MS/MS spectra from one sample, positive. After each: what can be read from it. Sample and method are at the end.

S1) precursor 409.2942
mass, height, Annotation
93.0700, 60, C7H9+
95.0822, 100, 
98.0200, 77, 
99.0424, 66, 
101.0654, 66, 
109.1002, 93, C8H13+
118.0755, 58, 
131.0589, 75, 
139.0237, 83, 
142.0832, 187, 
145.0853, 58, C7H13O3+
147.1163, 85, C11H15+
159.1161, 87, C12H15+
173.1350, 58, 
195.0930, 62, 
209.1527, 108, C13H21O2+
223.0248, 64, 
223.1485, 58, C17H19+
229.1488, 69, 
230.1578, 62, 
241.1520, 83, 
254.2158, 143, 
255.2038, 166, 
257.1491, 69, 
271.0347, 64, 
337.2544, 156, 
338.2507, 66, 
343.2606, 58, C23H35O2+ loss of CH6O3
347.8466, 69, 
355.0531, 60, 
355.2625, 999, C24H35O2+ loss of 3 H2O
356.2620, 204, 
357.2599, 56, C20H37O5+ loss of C4H4
366.1487, 75, 
368.0066, 58, 
373.2805, 237, 
Annotation: The ion is C24H41O5+. Likely class: Steroids and steroid derivatives. Confidence 0.99. Observed at 207 s.
Structure candidates for C24H40O5 [M+H]+, most likely first: 0.10 cholic acid, CC(CCC(=O)O)C1CCC2C3C(O)CC4CC(O)CCC4(C)C3CC(O)C12C | 0.07 Muricholic acid, CC(CCC(=O)O)C1CCC2C3C(O)C(O)C4CC(O)CCC4(C)C3CCC12C | 0.83 not listed

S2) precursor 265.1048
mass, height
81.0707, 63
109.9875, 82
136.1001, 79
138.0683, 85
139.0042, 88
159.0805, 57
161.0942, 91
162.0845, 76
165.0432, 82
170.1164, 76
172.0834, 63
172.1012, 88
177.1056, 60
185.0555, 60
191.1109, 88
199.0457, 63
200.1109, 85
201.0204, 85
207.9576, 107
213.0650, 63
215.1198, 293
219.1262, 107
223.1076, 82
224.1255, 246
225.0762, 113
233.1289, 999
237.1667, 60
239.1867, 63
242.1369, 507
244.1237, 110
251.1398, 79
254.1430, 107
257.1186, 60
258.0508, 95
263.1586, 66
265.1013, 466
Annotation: No confident match or formula. Observed at 205 s.

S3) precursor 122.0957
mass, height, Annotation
80.9882, 37, 
103.0526, 61, 
105.0702, 999, C8H9+ loss of NH3
Annotation: The ion is C8H12N+. Confidence 0.95. Observed at 348 s.

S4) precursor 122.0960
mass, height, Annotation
79.0553, 111, 
93.0673, 103, 
103.0388, 84, 
105.0696, 999, C8H9+ loss of NH3
122.0938, 115, 
Annotation: The ion is C8H12N+. Confidence 1.00. Observed at 276 s.

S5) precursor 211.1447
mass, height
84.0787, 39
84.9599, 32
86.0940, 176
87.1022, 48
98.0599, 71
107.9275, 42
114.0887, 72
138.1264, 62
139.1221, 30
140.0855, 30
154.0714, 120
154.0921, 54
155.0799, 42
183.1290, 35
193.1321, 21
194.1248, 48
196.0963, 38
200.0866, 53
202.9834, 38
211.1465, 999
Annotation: No annotation. Observed at 216 s.

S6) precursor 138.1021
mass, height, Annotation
80.0493, 52, C5H6N+ loss of C2H6N2
93.0716, 35, 
97.0788, 56, 
121.0752, 81, C7H9N2+ loss of NH3
122.0824, 46, C7H10N2+•
124.0704, 27, 
136.0867, 37, 
138.1028, 999, C7H12N3+ precursor
Annotation: The ion is C7H12N3+. Confidence 0.94. Observed at 600 s.

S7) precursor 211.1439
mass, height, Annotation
138.1260, 166, C9H16N+ loss of C2H3NO2
154.0732, 143, C7H10N2O2+•
166.1143, 113, 
170.9538, 83, 
173.9861, 73, 
194.1171, 63, C11H16NO2+ loss of NH3
197.0332, 80, 
211.1433, 999, C11H19N2O2+ precursor
Annotation: Ion C11H19N2O2+, likely [M+H]+ of C11H18N2O2; structure open. Confidence 0.95. Observed at 346 s.
Structure candidates for C11H18N2O2 [M+H]+, most likely first: 0.34 Cyclo(proline-leucine), CC(C)CC1NC(=O)C2CCCN2C1=O | 0.66 not listed

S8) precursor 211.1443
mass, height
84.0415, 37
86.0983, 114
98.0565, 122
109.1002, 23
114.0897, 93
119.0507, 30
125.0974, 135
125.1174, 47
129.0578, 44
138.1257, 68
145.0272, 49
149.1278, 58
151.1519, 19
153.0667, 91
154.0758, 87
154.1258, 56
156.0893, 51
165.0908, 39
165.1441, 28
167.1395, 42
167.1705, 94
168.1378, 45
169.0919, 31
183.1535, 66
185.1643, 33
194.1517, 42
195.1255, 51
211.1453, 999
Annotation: No confident match or formula. Observed at 220 s.

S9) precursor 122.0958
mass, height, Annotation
77.0382, 47, C6H5+ loss of C2H7N
79.0518, 122, 
91.0266, 45, 
95.0649, 57, 
105.0689, 999, C8H9+ loss of NH3
106.0734, 45, 
113.9636, 42, 
122.0977, 157, 
Annotation: The ion is C8H12N+. Likely class: Benzene and substituted derivatives. Confidence 1.00. Observed at 215 s.

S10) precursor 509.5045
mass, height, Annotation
86.0945, 39, 
97.1034, 49, 
147.1107, 35, 
153.0482, 35, 
162.0553, 35, 
178.0801, 35, 
189.1193, 36, 
190.9050, 81, 
203.1031, 36, 
209.1160, 35, 
221.1157, 35, 
225.2262, 56, 
226.2133, 109, 
227.2218, 81, 
241.0665, 42, 
243.2438, 70, C14H31N2O+
253.2618, 347, C16H33N2+
254.2481, 999, C16H32NO+
255.2555, 151, 
271.2736, 522, C16H35N2O+
272.2811, 71, 
281.2933, 162, C18H37N2+
282.2792, 950, C18H36NO+
283.2864, 194, 
295.1578, 42, 
299.3038, 663, C18H39N2O+
300.3085, 241, 
310.3115, 223, C20H40NO+
311.3157, 50, 
327.3352, 165, C20H43N2O+
342.1327, 38, 
431.3961, 43, 
449.2415, 42, 
492.4873, 46, 
507.3321, 50, 
509.5028, 801, C32H65N2O2+ precursor
Annotation: Ion C32H65N2O2+, likely [M+H]+ of C32H64N2O2; structure open. Likely class: Fatty Acyls. Confidence 0.93. Observed at 559 s.
Structure candidates for C32H64N2O2 [M+H]+, most likely first: 0.50 N-[2-(tetradecanoylamino)ethyl]hexadecanamide, CCCCCCCCCCCCCCCC(=O)NCCNC(=O)CCCCCCCCCCCCC | 0.50 not listed

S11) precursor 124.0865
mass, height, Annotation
83.0598, 154, C4H7N2+ loss of C2H3N
98.0774, 31, 
109.0741, 28, 
124.0861, 999, C6H10N3+ precursor
Annotation: The ion is C6H10N3+. Confidence 0.98. Observed at 485 s.

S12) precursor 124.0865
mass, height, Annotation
80.0485, 37, C5H6N+ loss of CH4N2
84.0562, 24, C3H6N3+ loss of C3H4
95.0463, 22, C4H5N3+•
115.9641, 25, 
124.0851, 999, C6H10N3+ precursor
Annotation: Ion C6H10N3+, likely [M+H]+ of C6H9N3; structure open. Confidence 0.92. Observed at 471 s.
Structure candidates for C6H9N3 [M+H]+, most likely first: 0.37 benzene-1,2,4-triamine, Nc1ccc(N)c(N)c1 | 0.63 not listed

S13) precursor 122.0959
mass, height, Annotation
79.0512, 165, 
105.0686, 999, C8H9+ loss of NH3
106.0714, 55, 
122.0923, 253, 
Annotation: The ion is C8H12N+. Likely class: Benzene and substituted derivatives. Confidence 1.00. Observed at 315 s.

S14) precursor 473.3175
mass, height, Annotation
115.9612, 30, 
123.0834, 31, 
155.0461, 34, 
173.0331, 82, 
175.0402, 33, 
190.9082, 36, 
249.0654, 443, C13H14O3P+
250.0666, 74, 
302.0747, 35, 
305.1289, 354, C17H22O3P+
306.1340, 65, 
324.1689, 39, 
361.1913, 650, C21H30O3P+
362.2018, 233, C21H31O3P+•
363.1797, 63, 
409.9258, 34, 
413.2391, 42, 
417.2559, 999, C25H38O3P+ loss of C4H8
417.3275, 36, 
418.2598, 193, 
471.1938, 40, 
473.3165, 356, C29H46O3P+ precursor
Annotation: Ion C29H46O3P+, likely [M+H]+ of C29H45O3P; structure open. Likely class: Benzene and substituted derivatives. Confidence 0.90. Observed at 457 s.
Structure candidates for C29H45O3P [M+H]+, most likely first: 0.25 CC(C)(C)c1ccc(OP(C)(=O)Oc2ccc(C(C)(C)C)cc2C(C)(C)C)c(C(C)(C)C)c1 | 0.14 bis(2,4-ditert-butylphenyl) methyl phosphite, COP(Oc1ccc(C(C)(C)C)cc1C(C)(C)C)Oc1ccc(C(C)(C)C)cc1C(C)(C)C | 0.11 Cc1cc(C(C)(C)C)c(OP(O)Oc2ccc(C(C)(C)C)cc2C(C)(C)C)c(C(C)(C)C)c1 | 0.50 not listed

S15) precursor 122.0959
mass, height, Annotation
79.0516, 124, 
82.0535, 128, 
105.0685, 999, C8H9+ loss of NH3
116.0376, 44, 
122.0985, 216, 
Annotation: The ion is C8H12N+. Confidence 1.00. Observed at 316 s.

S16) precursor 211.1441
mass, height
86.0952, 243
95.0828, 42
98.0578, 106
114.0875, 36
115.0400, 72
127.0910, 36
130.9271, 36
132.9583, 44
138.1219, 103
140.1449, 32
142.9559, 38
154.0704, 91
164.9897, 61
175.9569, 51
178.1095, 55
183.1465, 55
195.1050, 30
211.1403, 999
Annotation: No confident match or formula. Observed at 341 s.

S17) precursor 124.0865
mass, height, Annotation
80.0534, 8, 
83.0602, 27, C4H7N2+ loss of C2H3N
97.0688, 8, 
106.0640, 9, 
124.0865, 999, C6H10N3+ precursor
Annotation: The ion is C6H10N3+. Confidence 0.98. Observed at 586 s.

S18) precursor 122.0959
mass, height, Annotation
78.9867, 96, 
79.0477, 73, 
95.0502, 115, 
105.0698, 999, C8H9+ loss of NH3
106.0781, 183, C8H10+•
116.9656, 64, 
122.0985, 206, 
Annotation: The ion is C8H12N+. Likely class: Benzene and substituted derivatives. Confidence 0.99. Observed at 314 s.

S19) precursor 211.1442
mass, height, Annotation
86.0790, 44, 
86.0968, 214, C5H12N+
87.0678, 42, 
88.9532, 24, 
98.0608, 61, C5H8NO+
99.0633, 24, 
112.0757, 50, C6H10NO+ loss of C5H9NO
114.0875, 32, 
115.0881, 37, 
119.0191, 47, 
125.0478, 37, C6H7NO2+•
125.0710, 37, C6H9N2O+ loss of C5H10O
150.9372, 27, 
152.9519, 34, 
154.0738, 34, C7H10N2O2+•
155.1516, 79, 
167.1495, 30, 
183.1496, 19, C10H19N2O+ loss of CO
194.1109, 27, 
211.1446, 999, C11H19N2O2+ precursor
Annotation: The ion is C11H19N2O2+. Confidence 0.93. Observed at 358 s.
Structure candidates for C11H18N2O2 [M+H]+, most likely first: 0.13 Cyclo(proline-leucine), CC(C)CC1NC(=O)C2CCCN2C1=O | 0.09 CCCCC1NC(=O)C2CCCN2C1=O | 0.78 not listed

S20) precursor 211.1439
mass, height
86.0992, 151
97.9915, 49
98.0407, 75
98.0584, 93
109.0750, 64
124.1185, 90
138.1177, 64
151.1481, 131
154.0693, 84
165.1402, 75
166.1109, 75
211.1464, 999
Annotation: Not annotated. Observed at 403 s.

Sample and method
Organism listed for the study: Homo sapiens
Acquired on: maXis
Study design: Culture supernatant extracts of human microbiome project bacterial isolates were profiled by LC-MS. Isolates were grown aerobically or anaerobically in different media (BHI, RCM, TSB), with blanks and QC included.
Setting: anaerobic
Extract: SPE, 100% methanol elution
Material: culture supernatant
Method: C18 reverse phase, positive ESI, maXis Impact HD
Medium: brain heart infusion broth
Strain: Lactobacillus gasseri EX336960VC01
Title: HMP cultures full set
Tags: bacteria, cultures, gut
Accession: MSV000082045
